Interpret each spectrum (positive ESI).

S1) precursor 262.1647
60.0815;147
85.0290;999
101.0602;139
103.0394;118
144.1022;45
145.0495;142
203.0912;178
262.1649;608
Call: CAR 5:0;O, C12H23NO5, [M+H]+; acylcarnitine by its class-specific fragments. tR 4.0 min.
Fragment ions: 60.0815 C3H10N+ | 85.0290 C4H5O2+ | 101.0602 C5H9O2+ | 103.0394 C4H7O3+ | 144.1022 C7H14NO2+ | 145.0495 C6H9O4+ | 203.0912 C9H15O5+ loss of C3H9N | 262.1649 C12H24NO5+ (precursor)

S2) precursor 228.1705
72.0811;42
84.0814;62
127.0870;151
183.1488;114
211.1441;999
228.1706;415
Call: Ion C11H22N3O2+, likely [M+H]+ of C11H21N3O2; structure open. Estimated probability 0.90. tR 3.4 min.
Fragment ions: 72.0811 C4H10N+ | 84.0814 C5H10N+ | 127.0870 C6H11N2O+ | 211.1441 C11H19N2O2+ loss of NH3 | 228.1706 C11H22N3O2+ (precursor)
Ranked candidates for C11H21N3O2 [M+H]+: 3-(4-aminobutyl)-6-propan-2-ylpiperazine-2,5-dione, CC(C)C1NC(=O)C(CCCCN)NC1=O (in silico) 0.18 | none of these 0.82

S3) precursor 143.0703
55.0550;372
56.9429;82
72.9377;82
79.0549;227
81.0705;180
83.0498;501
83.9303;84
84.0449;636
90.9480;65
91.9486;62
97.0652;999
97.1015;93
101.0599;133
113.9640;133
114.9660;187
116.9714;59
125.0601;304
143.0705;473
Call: The ion is C7H11O3+. Estimated probability 0.97. tR 3.8 min.
Fragment ions: 55.0550 C4H7+ loss of C3H4O3 | 79.0549 C6H7+ loss of CH2O2 + H2O | 81.0705 C6H9+ loss of CH2O3 | 83.0498 C5H7O+ loss of C2H4O2 | 97.0652 C6H9O+ loss of CH2O2 | 101.0599 C5H9O2+ loss of C2H2O | 125.0601 C7H9O2+ loss of H2O | 143.0705 C7H11O3+ (precursor)

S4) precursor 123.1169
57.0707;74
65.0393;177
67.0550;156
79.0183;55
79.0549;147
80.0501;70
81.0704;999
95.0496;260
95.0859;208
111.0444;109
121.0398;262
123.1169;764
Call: The ion is C9H15+. Estimated probability 1.00. tR 3.5 min.
Fragment ions: 57.0707 C4H9+ loss of C5H6 | 65.0393 C5H5+ loss of C4H10 | 67.0550 C5H7+ loss of C4H8 | 79.0549 C6H7+ loss of C3H8 | 81.0704 C6H9+ loss of C3H6 | 95.0859 C7H11+ loss of C2H4 | 123.1169 C9H15+ (precursor)

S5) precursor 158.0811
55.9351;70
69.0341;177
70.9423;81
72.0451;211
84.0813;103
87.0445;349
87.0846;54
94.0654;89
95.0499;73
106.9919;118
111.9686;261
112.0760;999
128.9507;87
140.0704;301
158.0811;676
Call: The ion is C7H12NO3+. Estimated probability 0.94. tR 3.5 min.
Fragment ions: 69.0341 C4H5O+ loss of C3H7NO2 | 72.0451 C3H6NO+ loss of C4H6O2 | 84.0813 C5H10N+ loss of C2H2O3 | 87.0445 C4H7O2+ loss of C3H5NO | 94.0654 C6H8N+ loss of CH2O2 + H2O | 95.0499 C6H7O+ loss of CH5NO2 | 112.0760 C6H10NO+ loss of CH2O2 | 140.0704 C7H10NO2+ loss of H2O | 158.0811 C7H12NO3+ (precursor)

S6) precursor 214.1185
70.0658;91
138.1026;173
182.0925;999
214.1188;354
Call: Ion C9H16N3O3+, likely [M+H]+ of C9H15N3O3; structure open. Likely class: Carboxylic acids and derivatives. Estimated probability 0.84. tR 3.8 min.
Fragment ions: 70.0658 C4H8N+ | 138.1026 C7H12N3+ loss of C2H4O3 | 182.0925 C8H12N3O2+ loss of CH4O | 214.1188 C9H16N3O3+ (precursor)

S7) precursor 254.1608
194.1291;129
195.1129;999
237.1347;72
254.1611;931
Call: Ion C11H20N5O2+, likely [M+H]+ of C11H19N5O2; structure open. Likely class: Carboxylic acids and derivatives. Estimated probability 0.98. tR 3.7 min.
Fragment ions: 194.1291 C10H16N3O+ loss of CH4N2O | 195.1129 C10H15N2O2+ loss of CH5N3 | 237.1347 C11H17N4O2+ loss of NH3 | 254.1611 C11H20N5O2+ (precursor)
Ranked candidates for C11H19N5O2 [M+H]+: Verpacamide A, NC(N)=NCCCC1NC(=O)C2CCCN2C1=O 0.43 | none of these 0.57

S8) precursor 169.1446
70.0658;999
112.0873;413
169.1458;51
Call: Ion C8H17N4+, likely [M+H]+ of C8H16N4; structure open. Estimated probability 0.98. tR 4.0 min.
Fragment ions: 70.0658 C4H8N+ loss of C4H9N3 | 112.0873 C5H10N3+ loss of C3H7N | 169.1458 C8H17N4+ (precursor)
Ranked candidates for C8H16N4 [M+H]+: 1,3,6,8-tetraazatricyclo[6.2.1.1(3,6)]dodecane, C1CN2CN1CN1CCN(C1)C2 0.11 | N-methyl-N-pyrrolidin-3-yl-4,5-dihydro-1H-imidazol-2-amine, CN(C1=NCCN1)C1CCNC1 0.04 | none of these 0.85

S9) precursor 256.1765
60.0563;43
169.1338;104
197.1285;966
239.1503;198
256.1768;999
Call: Ion C11H22N5O2+, likely [M+H]+ of C11H21N5O2; structure open. Estimated probability 0.96. tR 4.0 min.
Fragment ions: 169.1338 C9H17N2O+ loss of C2H5N3O | 197.1285 C10H17N2O2+ loss of CH5N3 | 239.1503 C11H19N4O2+ loss of NH3 | 256.1768 C11H22N5O2+ (precursor)
Ranked candidates for C11H21N5O2 [M+H]+: CC(C)C1NC(=O)C(CCCNC(=N)N)NC1=O (in silico) 0.18 | none of these 0.82

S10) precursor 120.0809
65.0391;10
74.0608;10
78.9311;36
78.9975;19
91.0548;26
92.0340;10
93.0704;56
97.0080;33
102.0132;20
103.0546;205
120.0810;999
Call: The ion is C8H10N+. Estimated probability 1.00. tR 3.9 min.
Fragment ions: 65.0391 C5H5+ loss of C3H5N | 91.0548 C7H7+ loss of CH3N | 93.0704 C7H9+ loss of HCN | 103.0546 C8H7+ loss of NH3 | 120.0810 C8H10N+ (precursor)

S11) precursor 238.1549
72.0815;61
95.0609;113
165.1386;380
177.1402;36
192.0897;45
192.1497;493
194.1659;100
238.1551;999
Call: Ion C12H20N3O2+, likely [M+H]+ of C12H19N3O2; structure open. Likely class: Carboxylic acids and derivatives. Estimated probability 0.99. tR 3.8 min.
Fragment ions: 72.0815 C4H10N+ | 95.0609 C5H7N2+ | 165.1386 C10H17N2+ loss of C2H3NO2 | 192.1497 C11H18N3+ loss of CH2O2 | 194.1659 C11H20N3+ loss of CO2 | 238.1551 C12H20N3O2+ (precursor)

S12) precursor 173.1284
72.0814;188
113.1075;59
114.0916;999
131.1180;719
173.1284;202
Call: Ion C8H17N2O2+, likely [M+H]+ of C8H16N2O2; structure open. Likely class: Carboxylic acids and derivatives. Estimated probability 1.00. tR 3.8 min.
Fragment ions: 72.0814 C4H10N+ | 113.1075 C6H13N2+ loss of C2H4O2 | 114.0916 C6H12NO+ loss of C2H5NO | 131.1180 C6H15N2O+ loss of C2H2O | 173.1284 C8H17N2O2+ (precursor)
Ranked candidates for C8H16N2O2 [M+H]+: N-(4-acetamidobutyl)acetamide, CC(=O)NCCCCNC(C)=O 0.30 | none of these 0.70

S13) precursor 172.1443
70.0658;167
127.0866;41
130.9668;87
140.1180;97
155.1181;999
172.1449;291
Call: Ion C8H18N3O+, likely [M+H]+ of C8H17N3O; structure open. Estimated probability 0.94. tR 3.7 min.
Fragment ions: 70.0658 C4H8N+ | 127.0866 C6H11N2O+ loss of C2H7N | 140.1180 C7H14N3+ loss of CH4O | 155.1181 C8H15N2O+ loss of NH3 | 172.1449 C8H18N3O+ (precursor)

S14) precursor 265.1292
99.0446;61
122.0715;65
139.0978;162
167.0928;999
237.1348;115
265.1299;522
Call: The ion is C12H17N4O3+. Estimated probability 1.00. tR 3.9 min.
Fragment ions: 99.0446 C5H7O2+ | 122.0715 C6H8N3+ | 139.0978 C6H11N4+ | 167.0928 C7H11N4O+ loss of C5H6O2 | 237.1348 C11H17N4O2+ loss of CO | 265.1299 C12H17N4O3+ (precursor)

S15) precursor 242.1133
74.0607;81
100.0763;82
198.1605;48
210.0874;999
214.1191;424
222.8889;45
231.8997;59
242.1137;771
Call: The ion is C10H16N3O4+. Estimated probability 1.00. tR 3.7 min.
Fragment ions: 74.0607 C3H8NO+ | 100.0763 C5H10NO+ | 210.0874 C9H12N3O3+ loss of CH4O | 214.1191 C9H16N3O3+ loss of CO | 242.1137 C10H16N3O4+ (precursor)

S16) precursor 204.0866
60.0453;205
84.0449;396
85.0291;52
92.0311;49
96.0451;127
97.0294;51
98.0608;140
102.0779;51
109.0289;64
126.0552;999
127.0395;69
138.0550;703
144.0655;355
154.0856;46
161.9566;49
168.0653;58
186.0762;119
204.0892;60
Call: Neutral formula C8H15NO6 ([M+H-H2O]+); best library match N-acetylglucosamine, SMILES CC(=O)NC1C(O)OC(CO)C(O)C1O. Could also be N-Acetyl-D-Mannosamine (CC(=O)NC(C=O)C(O)C(O)C(O)CO). (Organic oxygen compounds / Organooxygen compounds). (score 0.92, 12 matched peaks). tR 3.8 min.
Fragment ions: 60.0453 C2H6NO+ | 84.0449 C4H6NO+ | 96.0451 C5H6NO+ | 97.0294 C5H5O2+ | 98.0608 C5H8NO+ | 109.0289 C6H5O2+ loss of C2H9NO3 | 126.0552 C6H8NO2+ loss of C2H6O3 | 127.0395 C6H7O3+ loss of C2H7NO2 | 138.0550 C7H8NO2+ loss of CH6O3 | 144.0655 C6H10NO3+ loss of C2H4O2 | 168.0653 C8H10NO3+ loss of 2 H2O | 186.0762 C8H12NO4+ loss of H2O | 204.0892 C8H14NO5+ (precursor)

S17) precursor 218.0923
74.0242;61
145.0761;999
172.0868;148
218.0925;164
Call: Ion C11H12N3O2+, likely [M+H]+ of C11H11N3O2; structure open. Estimated probability 0.99. tR 3.9 min.
Fragment ions: 74.0242 C2H4NO2+ | 145.0761 C9H9N2+ loss of C2H3NO2 | 172.0868 C10H10N3+ loss of CH2O2 | 218.0925 C11H12N3O2+ (precursor)
Ranked candidates for C11H11N3O2 [M+H]+: O=C(O)C1Cc2c([nH]c3ncccc23)CN1 0.13 | 2-amino-3-quinoxalin-2-ylpropanoic acid, NC(Cc1cnc2ccccc2n1)C(=O)O 0.04 | none of these 0.83

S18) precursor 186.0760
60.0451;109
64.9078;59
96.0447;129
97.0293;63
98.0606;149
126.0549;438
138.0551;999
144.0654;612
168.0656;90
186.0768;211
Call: The ion is C8H12NO4+. Likely class: Organooxygen compounds. Estimated probability 1.00. tR 3.8 min.
Fragment ions: 60.0451 C2H6NO+ | 96.0447 C5H6NO+ loss of C3H6O3 | 97.0293 C5H5O2+ loss of C3H7NO2 | 98.0606 C5H8NO+ loss of C3H4O3 | 126.0549 C6H8NO2+ loss of C2H4O2 | 138.0551 C7H8NO2+ loss of CH4O2 | 144.0654 C6H10NO3+ loss of C2H2O | 168.0656 C8H10NO3+ loss of H2O | 186.0768 C8H12NO4+ (precursor)
Ranked candidates: N-acetylglucosamine, CC(=O)NC1C(O)OC(CO)C(O)C1O as [M+H-2H2O]+ 0.30 | N-Acetyl-D-Mannosamine, CC(=O)NC(C=O)C(O)C(O)C(O)CO as [M+H-2H2O]+ 0.13 | CC(=O)NC1C2OCC(O2)C(O)C1O as [M+H-H2O]+ 0.09 | 2-Acetamidoglucal, CC(=O)NC1=COC(CO)C(O)C1O as [M+H-H2O]+ 0.08 | CC(=O)NC1=CC(O)C(CO)OC1O as [M+H-H2O]+ 0.06 | none of these 0.34

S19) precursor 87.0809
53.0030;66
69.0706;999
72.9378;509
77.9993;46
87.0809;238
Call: The ion is C5H11O+. Estimated probability 0.92. tR 4.0 min.
Fragment ions: 69.0706 C5H9+ loss of H2O | 87.0809 C5H11O+ (precursor)
Ranked candidates for C5H10O [M+H]+: Cyclopentanol, OC1CCCC1 0.18 | 2-methyl-3-buten-2-ol, C=CC(C)(C)O 0.05 | 2-Methyltetrahydrofuran, CC1CCCO1 0.05 | 3-Methyl-3-buten-2-ol, (R)-, C=C(C)C(C)O 0.03 | none of these 0.69

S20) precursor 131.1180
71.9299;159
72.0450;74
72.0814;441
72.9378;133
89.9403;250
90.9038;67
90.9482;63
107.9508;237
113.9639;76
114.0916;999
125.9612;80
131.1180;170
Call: The ion is C6H15N2O+. Likely class: Carboximidic acids and derivatives. Possibly formed in the source. Estimated probability 1.00. tR 3.8 min.
Fragment ions: 72.0450 C3H6NO+ loss of C3H9N | 72.0814 C4H10N+ loss of C2H5NO | 114.0916 C6H12NO+ loss of NH3 | 131.1180 C6H15N2O+ (precursor)

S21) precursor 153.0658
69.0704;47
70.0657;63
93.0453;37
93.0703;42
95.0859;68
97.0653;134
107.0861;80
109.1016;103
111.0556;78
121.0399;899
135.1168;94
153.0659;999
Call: Ion C7H9N2O2+, likely [M+H]+ of C7H8N2O2; structure open. Estimated probability 0.95. tR 3.5 min.
Fragment ions: 69.0704 C5H9+ loss of C2N2O2 | 70.0657 C4H8N+ loss of C3HNO2 | 93.0453 C5H5N2+ loss of C2H4O2 | 97.0653 C6H9O+ loss of CN2O | 111.0556 C5H7N2O+ loss of C2H2O | 121.0399 C6H5N2O+ loss of CH4O | 153.0659 C7H9N2O2+ (precursor)
Ranked candidates for C7H8N2O2 [M+H]+: methyl 3-(1H-imidazol-4-yl)prop-2-enoate, COC(=O)C=Cc1c[nH]cn1 0.39 | none of these 0.61

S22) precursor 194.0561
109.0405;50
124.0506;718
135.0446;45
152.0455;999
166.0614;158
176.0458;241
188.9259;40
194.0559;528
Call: The ion is C8H8N3O3+. Estimated probability 0.99. tR 3.9 min.
Fragment ions: 109.0405 C5H5N2O+ loss of C3H3NO2 | 124.0506 C5H6N3O+ loss of C3H2O2 | 152.0455 C6H6N3O2+ loss of C2H2O | 166.0614 C7H8N3O2+ loss of CO | 176.0458 C8H6N3O2+ loss of H2O | 194.0559 C8H8N3O3+ (precursor)

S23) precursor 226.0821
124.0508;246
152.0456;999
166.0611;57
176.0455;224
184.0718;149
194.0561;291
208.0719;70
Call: Ion C9H12N3O4+, likely [M+H]+ of C9H11N3O4; structure open. Estimated probability 0.98. tR 3.9 min.
Fragment ions: 124.0508 C5H6N3O+ | 152.0456 C6H6N3O2+ loss of C3H6O2 | 166.0611 C7H8N3O2+ loss of C2H4O2 | 176.0455 C8H6N3O2+ loss of CH6O2 | 184.0718 C7H10N3O3+ loss of C2H2O | 194.0561 C8H8N3O3+ loss of CH4O | 208.0719 C9H10N3O3+ loss of H2O

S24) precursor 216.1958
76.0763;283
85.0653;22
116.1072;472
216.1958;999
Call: Ion C12H26NO2+, likely [M+H]+ of C12H25NO2; structure open. Estimated probability 0.99. tR 4.0 min.
Fragment ions: 76.0763 C3H10NO+ | 85.0653 C5H9O+ | 116.1072 C6H14NO+ | 216.1958 C12H26NO2+ (precursor)
Ranked candidates for C12H25NO2 [M+H]+: 1-(2-hydroxypropyl)-2,2,6,6-tetramethylpiperidin-4-ol, CC(O)CN1C(C)(C)CC(O)CC1(C)C 0.30 | 1-(3-hydroxypropyl)-2,2,6,6-tetramethylpiperidin-4-ol, CC1(C)CC(O)CC(C)(C)N1CCCO (in silico) 0.08 | 1-(2-methoxyethyl)-2,2,6,6-tetramethylpiperidin-4-ol, COCCN1C(C)(C)CC(O)CC1(C)C 0.04 | none of these 0.58

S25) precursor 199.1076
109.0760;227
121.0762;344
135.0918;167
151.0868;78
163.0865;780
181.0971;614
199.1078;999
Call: Ion C9H15N2O3+, likely [M+H]+ of C9H14N2O3; structure open. Likely class: Diazines. Estimated probability 0.97. tR 3.9 min.
Fragment ions: 109.0760 C6H9N2+ loss of C3H6O3 | 121.0762 C7H9N2+ loss of C2H6O3 | 135.0918 C8H11N2+ loss of CH2O2 + H2O | 151.0868 C8H11N2O+ loss of CH4O2 | 163.0865 C9H11N2O+ loss of 2 H2O | 181.0971 C9H13N2O2+ loss of H2O | 199.1078 C9H15N2O3+ (precursor)
Ranked candidates for C9H14N2O3 [M+H]+: 2-Methyl-3-(2',3',4'-trihydroxybutyl)pyrazine, Cc1nccnc1CC(O)C(O)CO 0.13 | 4-(6-methylpyrazin-2-yl)butane-1,2,3-triol, Cc1cncc(CC(O)C(O)CO)n1 0.13 | none of these 0.74

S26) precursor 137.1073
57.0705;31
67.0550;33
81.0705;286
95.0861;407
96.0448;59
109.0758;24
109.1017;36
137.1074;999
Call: The ion is C8H13N2+. Estimated probability 0.99. tR 3.7 min.
Fragment ions: 57.0705 C4H9+ loss of C4H4N2 | 67.0550 C5H7+ loss of C3H6N2 | 81.0705 C6H9+ loss of C2H4N2 | 95.0861 C7H11+ loss of CH2N2 | 109.0758 C6H9N2+ loss of C2H4 | 137.1074 C8H13N2+ (precursor)

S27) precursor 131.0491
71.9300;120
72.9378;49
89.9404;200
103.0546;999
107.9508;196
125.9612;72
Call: Cinnamic acid, C9H8O2, [M+H-H2O]+, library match (level 2). SMILES C(=CC(=O)O)c1ccccc1. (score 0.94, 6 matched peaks). tR 3.6 min.
Fragment ions: 103.0546 C8H7+ loss of CO

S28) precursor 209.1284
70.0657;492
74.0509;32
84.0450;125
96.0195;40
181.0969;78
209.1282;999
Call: The ion is C11H17N2O2+. Estimated probability 1.00. tR 4.0 min.
Fragment ions: 70.0657 C4H8N+ | 84.0450 C4H6NO+ | 181.0969 C9H13N2O2+ loss of C2H4 | 209.1282 C11H17N2O2+ (precursor)

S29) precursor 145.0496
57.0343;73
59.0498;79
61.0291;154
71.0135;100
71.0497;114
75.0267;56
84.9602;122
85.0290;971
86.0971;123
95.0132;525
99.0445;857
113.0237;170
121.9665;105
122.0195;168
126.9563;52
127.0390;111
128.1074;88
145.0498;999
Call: Level 4: C6H8O4 | [M+H]+. tR 3.6 min.
Fragment ions: 57.0343 C3H5O+ loss of C3H4O3 | 59.0498 C3H7O+ loss of C3H2O3 | 61.0291 C2H5O2+ loss of C4H4O2 | 71.0135 C3H3O2+ loss of C3H6O2 | 71.0497 C4H7O+ loss of C2H2O3 | 85.0290 C4H5O2+ loss of C2H4O2 | 95.0132 C5H3O2+ loss of CH6O2 | 99.0445 C5H7O2+ loss of CH2O2 | 113.0237 C5H5O3+ loss of CH4O | 127.0390 C6H7O3+ loss of H2O | 145.0498 C6H9O4+ (precursor)

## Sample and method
Sample origin: Caenorhabditis elegans
Instrument: Q Exactive HF
Material: worm body (endo-metabolome)
Genotype: wild type (N2)
Method: MS2 acquisition: top5
Dataset: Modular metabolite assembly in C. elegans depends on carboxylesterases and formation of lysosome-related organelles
